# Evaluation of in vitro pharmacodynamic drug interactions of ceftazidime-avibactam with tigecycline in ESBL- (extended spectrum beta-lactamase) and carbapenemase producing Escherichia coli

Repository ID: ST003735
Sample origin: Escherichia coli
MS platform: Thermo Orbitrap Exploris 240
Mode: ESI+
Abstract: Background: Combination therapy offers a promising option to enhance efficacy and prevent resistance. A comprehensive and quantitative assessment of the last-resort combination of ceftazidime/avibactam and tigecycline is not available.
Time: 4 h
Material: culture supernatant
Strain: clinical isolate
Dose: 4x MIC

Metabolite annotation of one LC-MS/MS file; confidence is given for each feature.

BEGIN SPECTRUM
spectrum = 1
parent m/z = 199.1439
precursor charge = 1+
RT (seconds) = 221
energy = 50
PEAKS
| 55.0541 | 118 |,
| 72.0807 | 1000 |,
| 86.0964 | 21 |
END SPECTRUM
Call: The ion is C10H19N2O2+.

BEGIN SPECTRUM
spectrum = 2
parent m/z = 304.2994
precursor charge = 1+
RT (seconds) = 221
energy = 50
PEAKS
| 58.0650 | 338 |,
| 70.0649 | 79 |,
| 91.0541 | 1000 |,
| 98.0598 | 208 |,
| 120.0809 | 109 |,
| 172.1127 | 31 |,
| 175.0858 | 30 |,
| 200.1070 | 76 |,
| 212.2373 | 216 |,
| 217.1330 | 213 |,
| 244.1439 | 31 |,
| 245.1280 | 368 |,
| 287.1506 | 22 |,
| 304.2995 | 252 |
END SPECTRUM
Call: Main product ions: 212.2373 C14H30N+, 91.0541 C7H7+, 58.0650 C3H8N+. Benzododecinium, CCCCCCCCCCCC[N+](C)(C)Cc1ccccc1 or a close isomer (C21H38N, [M]+).
Candidates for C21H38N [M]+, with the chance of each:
  Benzododecinium, CCCCCCCCCCCC[N+](C)(C)Cc1ccccc1 97%
  other 3%

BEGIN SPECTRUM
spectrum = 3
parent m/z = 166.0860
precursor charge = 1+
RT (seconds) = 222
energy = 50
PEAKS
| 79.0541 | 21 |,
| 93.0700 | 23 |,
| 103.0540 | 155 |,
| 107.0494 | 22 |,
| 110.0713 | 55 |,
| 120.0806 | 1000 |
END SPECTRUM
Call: [M+H]+, C9H11NO2, OC(=O)C(N)Cc1ccccc1, Phenylalanine [level 2]

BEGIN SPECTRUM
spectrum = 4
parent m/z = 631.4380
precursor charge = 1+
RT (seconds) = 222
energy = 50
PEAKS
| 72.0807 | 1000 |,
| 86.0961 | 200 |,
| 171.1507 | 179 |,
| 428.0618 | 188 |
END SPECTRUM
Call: C30H59N6O8+; most likely C15H29N3O4 as [2M+H]+. No structure assigned. Another ion of the same compound would help confirm this.

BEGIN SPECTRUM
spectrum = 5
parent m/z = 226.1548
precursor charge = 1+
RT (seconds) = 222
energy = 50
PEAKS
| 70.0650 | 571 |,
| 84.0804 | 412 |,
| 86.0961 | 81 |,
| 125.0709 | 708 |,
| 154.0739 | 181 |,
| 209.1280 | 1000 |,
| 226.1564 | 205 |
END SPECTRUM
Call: Fragments: 209.1280 C11H17N2O2+, 125.0709 C6H9N2O+, 84.0804 C5H10N+, 70.0650 C4H8N+. C11H20N3O2+; most likely C11H19N3O2 as [M+H]+. No structure assigned.
Candidates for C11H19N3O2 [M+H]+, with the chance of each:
  NCCCCC1NC(=O)C2CCCN2C1=O 30%
  other 70%

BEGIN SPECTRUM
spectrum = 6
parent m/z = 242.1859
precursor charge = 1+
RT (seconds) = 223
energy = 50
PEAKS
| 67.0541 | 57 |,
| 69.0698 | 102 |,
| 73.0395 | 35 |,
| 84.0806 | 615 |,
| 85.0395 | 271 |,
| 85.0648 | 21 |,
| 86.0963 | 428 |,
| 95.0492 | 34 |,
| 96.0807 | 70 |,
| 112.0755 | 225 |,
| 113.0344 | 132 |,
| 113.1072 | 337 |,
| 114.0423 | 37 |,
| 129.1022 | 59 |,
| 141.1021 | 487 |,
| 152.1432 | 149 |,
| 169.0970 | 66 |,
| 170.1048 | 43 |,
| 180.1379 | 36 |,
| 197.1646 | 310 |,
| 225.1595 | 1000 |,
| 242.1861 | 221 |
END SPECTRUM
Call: Assigned ions: 225.1595 C12H21N2O2+, 141.1021 C7H13N2O+, 86.0963 C5H12N+, 84.0806 C5H10N+. C12H24N3O2+; most likely C12H23N3O2 as [M+H]+. No structure assigned.
Candidates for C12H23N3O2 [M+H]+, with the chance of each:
  3-(4-aminobutyl)-6-(2-methylpropyl)piperazine-2,5-dione, CC(C)CC1NC(=O)C(CCCCN)NC1=O 34%
  3-(4-aminobutyl)-6-[(2S)-butan-2-yl]piperazine-2,5-dione, CCC(C)C1NC(=O)C(CCCCN)NC1=O (in silico) 12%
  other 54%

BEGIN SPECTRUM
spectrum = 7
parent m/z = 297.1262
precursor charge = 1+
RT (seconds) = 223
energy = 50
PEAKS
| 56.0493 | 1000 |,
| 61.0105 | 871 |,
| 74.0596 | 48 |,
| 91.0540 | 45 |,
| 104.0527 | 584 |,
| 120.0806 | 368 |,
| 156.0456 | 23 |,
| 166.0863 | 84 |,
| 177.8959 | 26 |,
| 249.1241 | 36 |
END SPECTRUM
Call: Peaks explained: 61.0105 C2H5S+, 56.0493 C3H6N+. [M+H]+ of C14H20N2O3S. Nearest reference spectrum H-Met-Phe-OH, CSCCC(N)C(=O)NC(Cc1ccccc1)C(=O)O; the fit is partial, so an isomer is as likely.

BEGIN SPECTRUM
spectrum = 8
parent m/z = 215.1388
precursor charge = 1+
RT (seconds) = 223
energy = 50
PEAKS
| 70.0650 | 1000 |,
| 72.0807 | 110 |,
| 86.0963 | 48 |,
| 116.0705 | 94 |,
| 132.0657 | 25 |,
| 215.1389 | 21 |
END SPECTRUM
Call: Fragment formulas: 116.0705 C5H10NO2+, 86.0963 C5H12N+, 72.0807 C4H10N+, 70.0650 C4H8N+. Level 2: H-Pro-Val-OH | C10H18N2O3 | [M+H]+ | CC(C)C(NC(=O)C1CCCN1)C(=O)O

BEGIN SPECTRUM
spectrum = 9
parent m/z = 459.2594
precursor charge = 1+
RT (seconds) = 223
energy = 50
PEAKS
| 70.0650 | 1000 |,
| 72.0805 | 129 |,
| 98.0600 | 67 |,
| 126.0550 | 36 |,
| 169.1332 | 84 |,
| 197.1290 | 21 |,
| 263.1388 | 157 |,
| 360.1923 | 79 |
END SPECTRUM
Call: C24H35N4O5+; most likely C24H34N4O5 as [M+H]+. No structure assigned.
Candidates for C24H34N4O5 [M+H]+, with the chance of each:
  CC(C)C(N)C(=O)N1CCCC1C(=O)N1CCCC1C(=O)NC(Cc1ccccc1)C(=O)O (in silico) 22%
  other 78%

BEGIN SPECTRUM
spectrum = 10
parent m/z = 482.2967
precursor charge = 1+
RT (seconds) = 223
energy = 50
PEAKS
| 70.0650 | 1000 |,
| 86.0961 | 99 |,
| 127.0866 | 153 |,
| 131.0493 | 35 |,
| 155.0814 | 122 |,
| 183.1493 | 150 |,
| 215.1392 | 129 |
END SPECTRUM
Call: The ion is C23H40N5O6+. Likely class: Polypeptides.

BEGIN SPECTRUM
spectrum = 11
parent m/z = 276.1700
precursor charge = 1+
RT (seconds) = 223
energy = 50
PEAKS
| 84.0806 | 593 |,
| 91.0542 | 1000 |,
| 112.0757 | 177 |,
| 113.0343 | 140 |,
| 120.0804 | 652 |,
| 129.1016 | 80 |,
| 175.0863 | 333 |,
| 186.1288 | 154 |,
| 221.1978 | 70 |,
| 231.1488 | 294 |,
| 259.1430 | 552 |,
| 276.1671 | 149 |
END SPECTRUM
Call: Peaks explained: 120.0804 C8H10N+, 91.0542 C7H7+. C15H22N3O2+; most likely C15H21N3O2 as [M+H]+. No structure assigned.
Candidates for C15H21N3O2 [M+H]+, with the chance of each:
  3-(4-aminobutyl)-6-benzylpiperazine-2,5-dione, NCCCCC1NC(=O)C(Cc2ccccc2)NC1=O 17%
  CC(C)(N)CC1NC(=O)C(Cc2ccccc2)NC1=O (in silico) 5%
  other 78%

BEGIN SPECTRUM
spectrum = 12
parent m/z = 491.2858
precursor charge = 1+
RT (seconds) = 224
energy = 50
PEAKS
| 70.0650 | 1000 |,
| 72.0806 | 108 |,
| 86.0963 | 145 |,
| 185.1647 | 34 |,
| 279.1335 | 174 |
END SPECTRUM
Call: C25H39N4O6+; most likely C25H38N4O6 as [M+H]+. No structure assigned.
Candidates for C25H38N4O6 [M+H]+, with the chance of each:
  CC(C)CC(NC(=O)C(N)C(C)C)C(=O)N1CCCC1C(=O)NC(Cc1ccc(O)cc1)C(=O)O (in silico) 7%
  CCC(C)C(NC(=O)C(N)C(C)C)C(=O)N1CCCC1C(=O)NC(Cc1ccc(O)cc1)C(=O)O (in silico) 5%
  other 88%
